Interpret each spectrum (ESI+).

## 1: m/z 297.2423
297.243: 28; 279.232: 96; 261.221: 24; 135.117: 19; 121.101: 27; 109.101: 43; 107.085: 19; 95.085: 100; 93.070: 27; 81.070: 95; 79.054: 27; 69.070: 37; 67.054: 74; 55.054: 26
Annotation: Ion formula C18H33O3+; adduct and structure open. Observed at 411 s.
Fragment ions: 297.243 C18H33O3+ precursor; 279.232 C18H31O2+ (loss of H2O); 261.221 C18H29O+ (loss of 2 H2O); 135.117 C10H15+ (loss of C8H18O3); 121.101 C9H13+ (loss of C9H20O3); 109.101 C8H13+ (loss of C10H20O3); 107.085 C8H11+ (loss of C10H22O3); 95.085 C7H11+; 93.070 C7H9+; 81.070 C6H9+; 79.054 C6H7+; 69.070 C5H9+; 67.054 C5H7+; 55.054 C4H7+

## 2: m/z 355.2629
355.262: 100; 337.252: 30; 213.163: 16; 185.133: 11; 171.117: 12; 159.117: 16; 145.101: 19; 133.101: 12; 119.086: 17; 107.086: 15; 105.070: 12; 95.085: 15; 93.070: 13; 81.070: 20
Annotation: Ion formula C24H35O2+; adduct and structure open. Possibly formed in the source. Observed at 409 s.
Fragment ions: 355.262 C24H35O2+ precursor; 337.252 C24H33O+ (loss of H2O); 213.163 C16H21+ (loss of C8H14O2); 185.133 C14H17+ (loss of C10H18O2); 171.117 C13H15+ (loss of C11H20O2); 159.117 C12H15+ (loss of C12H20O2); 145.101 C11H13+; 133.101 C10H13+; 119.086 C9H11+; 107.086 C8H11+; 105.070 C8H9+; 95.085 C7H11+; 93.070 C7H9+; 81.070 C6H9+

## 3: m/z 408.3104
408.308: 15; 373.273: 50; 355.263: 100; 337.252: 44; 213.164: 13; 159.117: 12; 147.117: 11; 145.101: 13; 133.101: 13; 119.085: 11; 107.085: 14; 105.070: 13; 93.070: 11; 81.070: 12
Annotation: Ion formula C24H42NO4+; adduct and structure open. Observed at 409 s.
Fragment ions: 408.308 C24H42NO4+ precursor; 373.273 C24H37O3+ (loss of H2O + NH3); 355.263 C24H35O2+ (loss of 2 H2O + NH3); 337.252 C24H33O+ (loss of H9NO3); 213.164 C16H21+ (loss of C8H21NO4); 159.117 C12H15+; 147.117 C11H15+; 145.101 C11H13+; 133.101 C10H13+; 119.085 C9H11+; 107.085 C8H11+; 105.070 C8H9+; 93.070 C7H9+; 81.070 C6H9+
Ranked candidates for C24H38O4 [M+NH4]+: Apocholic acid, CC(CCC(=O)O)C1CCC2=C3CCC4CC(O)CCC4(C)C3CC(O)C21C: 37%; 7alpha-hydroxy-3-oxo-5beta-cholan-24-oate, CC(CCC(=O)O)C1CCC2C3C(O)CC4CC(=O)CCC4(C)C3CCC12C: 7%; something else: 56%

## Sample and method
Species: Mus musculus
MS platform: Q Exactive
Extract: 70% methanol
Genotype: heterozygous Baat knockout
Material: feces
Title: BAAT knockout mouse metabolome
MassIVE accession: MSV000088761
